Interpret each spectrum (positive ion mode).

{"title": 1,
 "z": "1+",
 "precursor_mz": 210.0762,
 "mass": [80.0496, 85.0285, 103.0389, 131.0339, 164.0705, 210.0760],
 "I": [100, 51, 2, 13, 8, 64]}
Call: Ion formula C10H12NO4+; adduct and structure open. Observed at 22 s.
Peak formulas, by exact mass: 80.0496: C5H6N+; 85.0285: C4H5O2+; 131.0339: C5H7O4+; 164.0705: C9H10NO2+; 210.0760: C10H12NO4+ (precursor)

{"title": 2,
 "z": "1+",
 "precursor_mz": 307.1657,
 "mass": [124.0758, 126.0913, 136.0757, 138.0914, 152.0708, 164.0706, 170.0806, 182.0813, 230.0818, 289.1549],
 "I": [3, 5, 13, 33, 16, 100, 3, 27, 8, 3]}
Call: Ion formula C16H23N2O4+; adduct and structure open. Observed at 162 s.
Peak formulas, by exact mass: 126.0913: C7H12NO+; 136.0757: C8H10NO+; 138.0914: C8H12NO+; 152.0708: C8H10NO2+; 164.0706: C9H10NO2+; 182.0813: C9H12NO3+; 230.0818: C13H12NO3+

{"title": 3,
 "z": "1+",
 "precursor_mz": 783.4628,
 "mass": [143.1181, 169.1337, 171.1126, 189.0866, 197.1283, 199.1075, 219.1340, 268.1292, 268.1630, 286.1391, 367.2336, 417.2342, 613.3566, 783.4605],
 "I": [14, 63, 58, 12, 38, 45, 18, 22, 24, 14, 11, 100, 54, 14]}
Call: Likely formula C36H62N8O11 ([M+H]+, ion C36H63N8O11+). Observed at 164 s.
Peak formulas, by exact mass: 143.1181: C7H15N2O+; 169.1337: C9H17N2O+; 171.1126: C8H15N2O2+; 189.0866: C7H13N2O4+; 197.1283: C10H17N2O2+; 199.1075: C9H15N2O3+; 219.1340: C9H19N2O4+; 268.1292: C12H18N3O4+; 286.1391: C12H20N3O5+; 783.4605: C36H63N8O11+ (precursor)

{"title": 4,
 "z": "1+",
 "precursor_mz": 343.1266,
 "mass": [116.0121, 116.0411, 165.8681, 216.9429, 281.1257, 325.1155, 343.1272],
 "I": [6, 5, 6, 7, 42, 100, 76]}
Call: Ion formula C16H20N2NaO5+; adduct and structure open. This ion alone may not settle the call. Observed at 176 s.
Peak formulas, by exact mass: 281.1257: C15H18N2NaO2+; 325.1155: C16H18N2NaO4+; 343.1272: C16H20N2NaO5+ (precursor)

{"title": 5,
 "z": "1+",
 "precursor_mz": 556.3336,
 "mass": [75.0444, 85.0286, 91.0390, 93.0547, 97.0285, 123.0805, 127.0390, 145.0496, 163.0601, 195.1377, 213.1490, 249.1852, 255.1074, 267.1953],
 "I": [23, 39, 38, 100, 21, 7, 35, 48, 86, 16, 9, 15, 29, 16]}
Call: Likely formula C25H46O12 ([M+NH4]+, ion C25H50NO12+). Observed at 180 s.
Peak formulas, by exact mass: 75.0444: C3H7O2+; 85.0286: C4H5O2+; 91.0390: C3H7O3+; 93.0547: C3H9O3+; 97.0285: C5H5O2+; 123.0805: C8H11O+; 127.0390: C6H7O3+; 145.0496: C6H9O4+; 163.0601: C6H11O5+; 195.1377: C12H19O2+; 213.1490: C12H21O3+; 249.1852: C16H25O2+; 255.1074: C9H19O8+; 267.1953: C16H27O3+

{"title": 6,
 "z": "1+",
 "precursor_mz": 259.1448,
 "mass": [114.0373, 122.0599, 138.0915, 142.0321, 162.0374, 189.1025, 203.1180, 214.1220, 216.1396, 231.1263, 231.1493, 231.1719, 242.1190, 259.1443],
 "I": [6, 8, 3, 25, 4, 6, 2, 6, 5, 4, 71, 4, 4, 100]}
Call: Ion formula C15H19N2O2+; adduct and structure open. Observed at 216 s.
Peak formulas, by exact mass: 122.0599: C7H8NO+; 189.1025: C11H13N2O+; 214.1220: C14H16NO+; 231.1493: C14H19N2O+; 259.1443: C15H19N2O2+ (precursor)

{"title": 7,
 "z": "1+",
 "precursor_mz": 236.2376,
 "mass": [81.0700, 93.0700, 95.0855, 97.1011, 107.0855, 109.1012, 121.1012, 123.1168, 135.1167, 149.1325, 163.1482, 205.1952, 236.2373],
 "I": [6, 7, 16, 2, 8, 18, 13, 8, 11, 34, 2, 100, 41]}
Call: Ion formula C16H30N+; adduct and structure open. Observed at 217 s.
Peak formulas, by exact mass: 81.0700: C6H9+; 93.0700: C7H9+; 95.0855: C7H11+; 107.0855: C8H11+; 109.1012: C8H13+; 121.1012: C9H13+; 123.1168: C9H15+; 135.1167: C10H15+; 149.1325: C11H17+; 205.1952: C15H25+; 236.2373: C16H30N+ (precursor)

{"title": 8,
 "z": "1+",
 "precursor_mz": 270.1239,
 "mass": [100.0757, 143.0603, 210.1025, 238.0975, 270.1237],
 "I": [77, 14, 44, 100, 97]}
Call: Likely formula C15H15N3O2 ([M+H]+, ion C15H16N3O2+). Observed at 221 s.
Peak formulas, by exact mass: 100.0757: C5H10NO+; 143.0603: C9H7N2+; 210.1025: C13H12N3+; 238.0975: C14H12N3O+; 270.1237: C15H16N3O2+ (precursor)

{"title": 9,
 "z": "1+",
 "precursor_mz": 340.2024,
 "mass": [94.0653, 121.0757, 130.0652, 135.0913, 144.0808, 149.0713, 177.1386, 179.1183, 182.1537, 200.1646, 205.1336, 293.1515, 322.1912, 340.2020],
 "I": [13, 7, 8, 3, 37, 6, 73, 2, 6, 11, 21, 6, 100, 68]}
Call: Likely formula C20H25N3O2 ([M+H]+, ion C20H26N3O2+). Class: Indoles and derivatives. Observed at 228 s.
Peak formulas, by exact mass: 94.0653: C6H8N+; 121.0757: C7H9N2+; 130.0652: C9H8N+; 144.0808: C10H10N+; 149.0713: C8H9N2O+; 177.1386: C11H17N2+; 182.1537: C11H20NO+; 205.1336: C12H17N2O+; 322.1912: C20H24N3O+; 340.2020: C20H26N3O2+ (precursor)

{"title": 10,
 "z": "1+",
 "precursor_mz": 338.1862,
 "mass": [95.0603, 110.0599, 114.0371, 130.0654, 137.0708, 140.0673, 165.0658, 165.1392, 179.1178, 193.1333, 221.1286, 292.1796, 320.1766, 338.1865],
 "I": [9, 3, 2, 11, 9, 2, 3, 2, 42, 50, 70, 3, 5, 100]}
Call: Likely formula C20H23N3O2 ([M+H]+, ion C20H24N3O2+). Class: Indoles and derivatives. Observed at 235 s.
Peak formulas, by exact mass: 95.0603: C5H7N2+; 110.0599: C6H8NO+; 130.0654: C9H8N+; 137.0708: C7H9N2O+; 165.0658: C8H9N2O2+; 179.1178: C10H15N2O+; 193.1333: C11H17N2O+; 221.1286: C12H17N2O2+; 320.1766: C20H22N3O+; 338.1865: C20H24N3O2+ (precursor)

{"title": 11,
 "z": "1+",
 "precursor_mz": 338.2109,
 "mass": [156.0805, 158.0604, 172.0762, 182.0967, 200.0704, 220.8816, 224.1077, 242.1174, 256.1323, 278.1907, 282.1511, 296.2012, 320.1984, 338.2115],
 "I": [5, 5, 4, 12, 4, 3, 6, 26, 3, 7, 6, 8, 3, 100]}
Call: Ion formula probably C22H28NO2+. Observed at 239 s.
Peak formulas, by exact mass: 156.0805: C11H10N+; 158.0604: C10H8NO+; 172.0762: C11H10NO+; 182.0967: C13H12N+; 200.0704: C12H10NO2+; 224.1077: C15H14NO+; 242.1174: C15H16NO2+; 256.1323: C16H18NO2+; 278.1907: C20H24N+; 296.2012: C20H26NO+; 338.2115: C22H28NO2+ (precursor)

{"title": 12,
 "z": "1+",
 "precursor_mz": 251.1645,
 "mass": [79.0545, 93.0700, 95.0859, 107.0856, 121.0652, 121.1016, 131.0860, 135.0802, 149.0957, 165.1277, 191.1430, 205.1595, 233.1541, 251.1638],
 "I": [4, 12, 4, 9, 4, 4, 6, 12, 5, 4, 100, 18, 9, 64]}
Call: Ion formula C15H23O3+; adduct and structure open. Observed at 241 s.
Peak formulas, by exact mass: 79.0545: C6H7+; 93.0700: C7H9+; 95.0859: C7H11+; 107.0856: C8H11+; 121.0652: C8H9O+; 121.1016: C9H13+; 131.0860: C10H11+; 135.0802: C9H11O+; 149.0957: C10H13O+; 165.1277: C11H17O+; 191.1430: C13H19O+; 205.1595: C14H21O+; 233.1541: C15H21O2+; 251.1638: C15H23O3+ (precursor)

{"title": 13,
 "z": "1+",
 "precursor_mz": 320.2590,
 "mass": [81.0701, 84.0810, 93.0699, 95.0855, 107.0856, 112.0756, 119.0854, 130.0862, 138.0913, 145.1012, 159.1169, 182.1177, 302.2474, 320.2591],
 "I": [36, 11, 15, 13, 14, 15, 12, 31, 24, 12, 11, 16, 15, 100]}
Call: Ion formula C20H34NO2+; adduct and structure open. Observed at 244 s.
Peak formulas, by exact mass: 81.0701: C6H9+; 84.0810: C5H10N+; 93.0699: C7H9+; 95.0855: C7H11+; 107.0856: C8H11+; 112.0756: C6H10NO+; 119.0854: C9H11+; 130.0862: C6H12NO2+; 138.0913: C8H12NO+; 145.1012: C11H13+; 159.1169: C12H15+; 182.1177: C10H16NO2+; 302.2474: C20H32NO+; 320.2591: C20H34NO2+ (precursor)

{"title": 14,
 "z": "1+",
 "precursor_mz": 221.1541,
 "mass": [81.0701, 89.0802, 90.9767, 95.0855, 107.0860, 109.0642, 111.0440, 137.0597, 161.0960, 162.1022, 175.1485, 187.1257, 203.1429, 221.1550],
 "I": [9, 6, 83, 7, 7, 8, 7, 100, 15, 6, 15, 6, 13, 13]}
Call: Ion formula C14H21O2+; adduct and structure open. Observed at 249 s.
Peak formulas, by exact mass: 81.0701: C6H9+; 95.0855: C7H11+; 107.0860: C8H11+; 109.0642: C7H9O+; 111.0440: C6H7O2+; 137.0597: C8H9O2+; 161.0960: C11H13O+; 175.1485: C13H19+; 203.1429: C14H19O+; 221.1550: C14H21O2+ (precursor)

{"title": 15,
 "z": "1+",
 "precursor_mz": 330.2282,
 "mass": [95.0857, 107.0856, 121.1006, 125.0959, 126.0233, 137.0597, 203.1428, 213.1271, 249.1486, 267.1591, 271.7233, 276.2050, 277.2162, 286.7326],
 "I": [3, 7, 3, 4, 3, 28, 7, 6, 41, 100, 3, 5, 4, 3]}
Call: Likely formula C17H28O5 ([M+NH4]+, ion C17H32NO5+). Observed at 249 s.
Possible structures for C17H28O5 [M+NH4]+ (probability): methyl 9-(2-methoxy-3,4-dimethyl-5-oxofuran-2-yl)nonanoate, COC(=O)CCCCCCCCC1(OC)OC(=O)C(C)=C1C 0.25; dimethyl 2-(2-oxocyclododecyl)propanedioate, COC(=O)C(C(=O)OC)C1CCCCCCCCCCC1=O 0.08; not listed 0.67
Peak formulas, by exact mass: 107.0856: C8H11+; 137.0597: C8H9O2+; 203.1428: C14H19O+; 213.1271: C15H17O+; 249.1486: C15H21O3+; 267.1591: C15H23O4+

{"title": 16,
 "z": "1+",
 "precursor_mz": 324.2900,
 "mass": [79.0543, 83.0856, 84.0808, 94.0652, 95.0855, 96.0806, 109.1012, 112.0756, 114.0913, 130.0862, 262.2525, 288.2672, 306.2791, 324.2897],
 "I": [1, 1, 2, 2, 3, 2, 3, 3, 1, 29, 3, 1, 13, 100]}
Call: Ion formula C20H38NO2+; adduct and structure open. Observed at 255 s.
Peak formulas, by exact mass: 79.0543: C6H7+; 83.0856: C6H11+; 84.0808: C5H10N+; 94.0652: C6H8N+; 95.0855: C7H11+; 96.0806: C6H10N+; 109.1012: C8H13+; 112.0756: C6H10NO+; 114.0913: C6H12NO+; 130.0862: C6H12NO2+; 262.2525: C18H32N+; 306.2791: C20H36NO+; 324.2897: C20H38NO2+ (precursor)

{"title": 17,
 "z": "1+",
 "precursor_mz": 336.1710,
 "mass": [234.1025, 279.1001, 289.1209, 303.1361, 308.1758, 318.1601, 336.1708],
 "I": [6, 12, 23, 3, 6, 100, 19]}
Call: Likely formula C20H21N3O2 ([M+H]+, ion C20H22N3O2+). Observed at 256 s.
Peak formulas, by exact mass: 234.1025: C15H12N3+; 279.1001: C16H13N3O2+•; 289.1209: C18H15N3O+•; 308.1758: C19H22N3O+; 318.1601: C20H20N3O+; 336.1708: C20H22N3O2+ (precursor)

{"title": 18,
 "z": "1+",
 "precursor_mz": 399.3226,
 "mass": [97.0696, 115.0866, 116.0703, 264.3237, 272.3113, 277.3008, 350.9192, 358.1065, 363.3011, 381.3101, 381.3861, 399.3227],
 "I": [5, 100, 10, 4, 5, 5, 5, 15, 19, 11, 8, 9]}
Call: Ion formula C22H43N2O4+; adduct and structure open. Observed at 259 s.
Possible structures for C22H42N2O4 [M+H]+ (probability): 2-(hexadecanoylamino)-5-(methylamino)-5-oxopentanoic acid, CCCCCCCCCCCCCCCC(=O)NC(CCC(=O)NC)C(=O)O 0.14; not listed 0.86
Peak formulas, by exact mass: 115.0866: C5H11N2O+; 116.0703: C5H10NO2+; 363.3011: C22H39N2O2+; 381.3101: C22H41N2O3+; 399.3227: C22H43N2O4+ (precursor)

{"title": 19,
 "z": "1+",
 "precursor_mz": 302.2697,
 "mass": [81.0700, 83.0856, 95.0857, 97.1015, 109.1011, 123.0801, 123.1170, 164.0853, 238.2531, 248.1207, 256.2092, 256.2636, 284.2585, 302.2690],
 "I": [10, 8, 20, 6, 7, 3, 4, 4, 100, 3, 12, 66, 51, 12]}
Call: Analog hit: *NC(CO)C(=O)O with * = one 18:1 alkyl chain | [M+H]+ | delta -54.0470 | -C4H6. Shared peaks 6, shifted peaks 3. Formula C17H35NO3, [M+H]+. The formula is firmer than the structure. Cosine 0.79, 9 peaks. Observed at 265 s.
Peak formulas, by exact mass: 81.0700: C6H9+; 83.0856: C6H11+; 95.0857: C7H11+; 97.1015: C7H13+; 109.1011: C8H13+; 123.1170: C9H15+; 238.2531: C16H32N+; 256.2636: C16H34NO+; 284.2585: C17H34NO2+; 302.2690: C17H36NO3+ (precursor)

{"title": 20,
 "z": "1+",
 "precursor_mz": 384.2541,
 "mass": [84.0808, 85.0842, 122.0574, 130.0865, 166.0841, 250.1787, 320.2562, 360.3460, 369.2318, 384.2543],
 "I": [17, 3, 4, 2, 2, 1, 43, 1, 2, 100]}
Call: Likely formula C19H39NO3S ([M+Na]+, ion C19H39NNaO3S+). Class: Carboxylic acids and derivatives. This ion alone may not settle the call. Observed at 268 s.
Peak formulas, by exact mass: 84.0808: C5H10N+; 122.0574: C5H9NNaO+; 166.0841: C7H13NNaO2+; 320.2562: C18H35NNaO2+; 384.2543: C19H39NNaO3S+ (precursor)

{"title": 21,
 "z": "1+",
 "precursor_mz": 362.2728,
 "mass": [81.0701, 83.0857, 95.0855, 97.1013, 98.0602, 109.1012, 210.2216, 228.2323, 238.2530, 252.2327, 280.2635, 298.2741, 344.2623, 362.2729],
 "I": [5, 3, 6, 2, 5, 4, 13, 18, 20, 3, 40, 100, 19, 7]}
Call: Likely formula C19H39NO3S ([M+H]+, ion C19H40NO3S+). Observed at 268 s.
Peak formulas, by exact mass: 81.0701: C6H9+; 95.0855: C7H11+; 98.0602: C5H8NO+; 109.1012: C8H13+; 210.2216: C14H28N+; 228.2323: C14H30NO+; 238.2530: C16H32N+; 280.2635: C18H34NO+; 298.2741: C18H36NO2+; 344.2623: C19H38NO2S+; 362.2729: C19H40NO3S+ (precursor)

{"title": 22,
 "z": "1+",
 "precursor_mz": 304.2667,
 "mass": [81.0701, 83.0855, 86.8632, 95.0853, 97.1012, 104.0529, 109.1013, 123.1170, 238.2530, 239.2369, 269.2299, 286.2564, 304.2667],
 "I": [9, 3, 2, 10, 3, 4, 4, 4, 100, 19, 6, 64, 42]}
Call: Likely formula C17H37NOS ([M+H]+, ion C17H38NOS+). Observed at 274 s.
Peak formulas, by exact mass: 81.0701: C6H9+; 95.0853: C7H11+; 104.0529: C4H10NS+; 109.1013: C8H13+; 238.2530: C16H32N+; 239.2369: C16H31O+; 269.2299: C17H33S+; 286.2564: C17H36NS+; 304.2667: C17H38NOS+ (precursor)

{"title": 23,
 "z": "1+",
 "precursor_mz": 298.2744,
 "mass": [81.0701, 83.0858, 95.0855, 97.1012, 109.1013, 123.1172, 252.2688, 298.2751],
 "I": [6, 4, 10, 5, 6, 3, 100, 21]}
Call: Likely formula C18H35NO2 ([M+H]+, ion C18H36NO2+). Observed at 277 s.
Possible structures for C18H35NO2 [M+H]+ (probability): 2-aminooctadec-9-enoic acid, CCCCCCCCC=CCCCCCCC(N)C(=O)O 0.41; 6-dodecylpiperidine-2-carboxylic acid, CCCCCCCCCCCCC1CCCC(C(=O)O)N1 0.06; not listed 0.53
Peak formulas, by exact mass: 81.0701: C6H9+; 83.0858: C6H11+; 95.0855: C7H11+; 97.1012: C7H13+; 109.1013: C8H13+; 252.2688: C17H34N+; 298.2751: C18H36NO2+ (precursor)

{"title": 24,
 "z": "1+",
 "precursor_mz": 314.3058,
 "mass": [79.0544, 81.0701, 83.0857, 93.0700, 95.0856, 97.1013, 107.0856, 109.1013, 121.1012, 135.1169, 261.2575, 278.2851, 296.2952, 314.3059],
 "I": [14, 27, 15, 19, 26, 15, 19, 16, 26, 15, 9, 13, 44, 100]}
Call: Ion formula C19H40NO2+; adduct and structure open. Observed at 283 s.
Peak formulas, by exact mass: 79.0544: C6H7+; 81.0701: C6H9+; 83.0857: C6H11+; 93.0700: C7H9+; 95.0856: C7H11+; 97.1013: C7H13+; 107.0856: C8H11+; 109.1013: C8H13+; 121.1012: C9H13+; 135.1169: C10H15+; 261.2575: C19H33+; 278.2851: C19H36N+; 296.2952: C19H38NO+; 314.3059: C19H40NO2+ (precursor)

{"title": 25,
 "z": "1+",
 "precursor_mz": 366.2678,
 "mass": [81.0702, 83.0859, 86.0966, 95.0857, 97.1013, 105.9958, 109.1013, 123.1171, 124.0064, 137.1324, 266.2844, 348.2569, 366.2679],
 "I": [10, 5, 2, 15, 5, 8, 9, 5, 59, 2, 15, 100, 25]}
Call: Likely formula C18H39NO4S ([M+H]+, ion C18H40NO4S+). Class: Organic sulfonic acids and derivatives. Observed at 284 s.
Possible structures for C18H39NO4S [M+H]+ (probability): 2-amino-3-hydroxy-octadecane-1-sulfonate, CCCCCCCCCCCCCCCC(O)C(N)CS(=O)(=O)O 0.49; not listed 0.51
Peak formulas, by exact mass: 81.0702: C6H9+; 83.0859: C6H11+; 95.0857: C7H11+; 97.1013: C7H13+; 105.9958: C2H4NO2S+; 109.1013: C8H13+; 123.1171: C9H15+; 124.0064: C2H6NO3S+; 266.2844: C18H36N+; 348.2569: C18H38NO3S+; 366.2679: C18H40NO4S+ (precursor)

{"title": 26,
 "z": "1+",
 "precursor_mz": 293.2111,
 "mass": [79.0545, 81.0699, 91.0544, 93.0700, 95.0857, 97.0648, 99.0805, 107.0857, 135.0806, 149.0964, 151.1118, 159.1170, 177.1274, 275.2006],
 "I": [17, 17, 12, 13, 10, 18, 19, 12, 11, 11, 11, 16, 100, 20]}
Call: Level 3: related to FA 18:3;O, with -H2 (-2.0157 Da). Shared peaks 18, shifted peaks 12. So [M+H]+ of C18H28O3. Most simply two fewer hydrogens (one more ring or double bond), position undetermined. The scaffold is a hypothesis. Observed at 296 s.
Peak formulas, by exact mass: 79.0545: C6H7+; 81.0699: C6H9+; 91.0544: C7H7+; 93.0700: C7H9+; 95.0857: C7H11+; 97.0648: C6H9O+; 99.0805: C6H11O+; 107.0857: C8H11+; 135.0806: C9H11O+; 149.0964: C10H13O+; 151.1118: C10H15O+; 159.1170: C12H15+; 177.1274: C12H17O+; 275.2006: C18H27O2+

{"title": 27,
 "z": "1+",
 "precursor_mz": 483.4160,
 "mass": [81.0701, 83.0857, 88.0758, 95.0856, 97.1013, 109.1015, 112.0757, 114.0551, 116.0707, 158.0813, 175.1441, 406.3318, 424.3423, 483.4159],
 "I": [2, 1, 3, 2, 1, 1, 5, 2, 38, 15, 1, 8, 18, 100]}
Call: Ion formula probably C28H55N2O4+. Class: Carboxylic acids and derivatives. Observed at 297 s.
Peak formulas, by exact mass: 81.0701: C6H9+; 88.0758: C4H10NO+; 95.0856: C7H11+; 112.0757: C6H10NO+; 116.0707: C5H10NO2+; 158.0813: C7H12NO3+; 406.3318: C25H44NO3+; 424.3423: C25H46NO4+; 483.4159: C28H55N2O4+ (precursor)

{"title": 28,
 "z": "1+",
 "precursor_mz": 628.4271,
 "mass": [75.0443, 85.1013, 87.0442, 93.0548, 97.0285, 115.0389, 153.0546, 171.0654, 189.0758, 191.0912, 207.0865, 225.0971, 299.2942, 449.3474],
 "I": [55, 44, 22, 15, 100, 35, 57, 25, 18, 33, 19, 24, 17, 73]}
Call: Likely formula C30H58O12 ([M+NH4]+, ion C30H62NO12+). Observed at 297 s.
Peak formulas, by exact mass: 75.0443: C3H7O2+; 85.1013: C6H13+; 87.0442: C4H7O2+; 93.0548: C3H9O3+; 97.0285: C5H5O2+; 115.0389: C5H7O3+; 153.0546: C8H9O3+; 171.0654: C8H11O4+; 189.0758: C8H13O5+; 191.0912: C8H15O5+; 207.0865: C8H15O6+; 225.0971: C8H17O7+; 299.2942: C19H39O2+; 449.3474: C24H49O7+

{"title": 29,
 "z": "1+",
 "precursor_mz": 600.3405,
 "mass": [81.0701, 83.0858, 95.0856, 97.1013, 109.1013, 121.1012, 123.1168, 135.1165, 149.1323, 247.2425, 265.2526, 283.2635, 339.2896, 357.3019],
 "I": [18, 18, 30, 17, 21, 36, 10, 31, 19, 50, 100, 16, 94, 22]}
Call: Ion formula C27H54NO11S+; adduct and structure open. Class: Glycerolipids. Observed at 299 s.
Peak formulas, by exact mass: 81.0701: C6H9+; 83.0858: C6H11+; 95.0856: C7H11+; 97.1013: C7H13+; 109.1013: C8H13+; 121.1012: C9H13+; 123.1168: C9H15+; 135.1165: C10H15+; 149.1323: C11H17+; 247.2425: C18H31+; 265.2526: C18H33O+; 283.2635: C18H35O2+; 339.2896: C21H39O3+; 357.3019: C24H39NO+•

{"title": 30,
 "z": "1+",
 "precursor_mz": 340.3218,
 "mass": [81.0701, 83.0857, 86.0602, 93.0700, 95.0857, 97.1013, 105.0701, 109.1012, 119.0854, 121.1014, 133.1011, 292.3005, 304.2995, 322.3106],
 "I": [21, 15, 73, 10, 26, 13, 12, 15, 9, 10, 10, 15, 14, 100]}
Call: Likely formula C21H41NO2 ([M+H]+, ion C21H42NO2+). Observed at 306 s.
Peak formulas, by exact mass: 81.0701: C6H9+; 83.0857: C6H11+; 86.0602: C4H8NO+; 93.0700: C7H9+; 95.0857: C7H11+; 97.1013: C7H13+; 105.0701: C8H9+; 109.1012: C8H13+; 119.0854: C9H11+; 121.1014: C9H13+; 133.1011: C10H13+; 292.3005: C20H38N+; 304.2995: C21H38N+; 322.3106: C21H40NO+

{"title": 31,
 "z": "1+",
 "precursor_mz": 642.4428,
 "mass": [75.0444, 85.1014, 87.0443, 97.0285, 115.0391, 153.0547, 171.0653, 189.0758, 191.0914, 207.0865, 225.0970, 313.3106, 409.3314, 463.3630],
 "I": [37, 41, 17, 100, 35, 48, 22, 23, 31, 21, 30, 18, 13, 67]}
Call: Likely formula C31H60O12 ([M+NH4]+, ion C31H64NO12+). Observed at 307 s.
Peak formulas, by exact mass: 75.0444: C3H7O2+; 85.1014: C6H13+; 87.0443: C4H7O2+; 97.0285: C5H5O2+; 115.0391: C5H7O3+; 153.0547: C8H9O3+; 171.0653: C8H11O4+; 189.0758: C8H13O5+; 191.0914: C8H15O5+; 207.0865: C8H15O6+; 225.0970: C8H17O7+; 313.3106: C20H41O2+; 463.3630: C25H51O7+

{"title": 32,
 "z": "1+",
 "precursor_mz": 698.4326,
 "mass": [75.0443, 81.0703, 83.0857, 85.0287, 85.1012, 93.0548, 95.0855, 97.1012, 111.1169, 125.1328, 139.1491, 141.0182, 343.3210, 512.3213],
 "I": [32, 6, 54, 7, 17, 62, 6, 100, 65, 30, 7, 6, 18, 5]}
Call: Likely formula C33H60O14 ([M+NH4]+, ion C33H64NO14+). Observed at 317 s.
Peak formulas, by exact mass: 75.0443: C3H7O2+; 81.0703: C6H9+; 83.0857: C6H11+; 85.0287: C4H5O2+; 85.1012: C6H13+; 93.0548: C3H9O3+; 95.0855: C7H11+; 97.1012: C7H13+; 111.1169: C8H15+; 125.1328: C9H17+; 139.1491: C10H19+; 141.0182: C6H5O4+; 343.3210: C21H43O3+

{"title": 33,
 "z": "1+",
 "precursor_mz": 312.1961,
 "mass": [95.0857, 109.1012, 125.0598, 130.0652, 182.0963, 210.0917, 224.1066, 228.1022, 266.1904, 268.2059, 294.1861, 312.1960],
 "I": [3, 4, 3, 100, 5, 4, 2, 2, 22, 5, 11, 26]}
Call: Ion formula C20H26NO2+; adduct and structure open. Class: Indoles and derivatives. Observed at 317 s.
Peak formulas, by exact mass: 130.0652: C9H8N+; 182.0963: C13H12N+; 210.0917: C14H12NO+; 266.1904: C19H24N+; 268.2059: C19H26N+; 294.1861: C20H24NO+; 312.1960: C20H26NO2+ (precursor)

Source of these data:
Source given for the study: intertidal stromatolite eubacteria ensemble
MS platform: Q Exactive
Preparation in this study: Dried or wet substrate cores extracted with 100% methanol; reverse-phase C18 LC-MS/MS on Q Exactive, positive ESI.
Setting: Middle of pool
Time: day 2
Core depth: top
Extract: methanol (100%)
Method: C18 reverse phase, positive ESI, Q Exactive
Material: stromatolite substrate core
Data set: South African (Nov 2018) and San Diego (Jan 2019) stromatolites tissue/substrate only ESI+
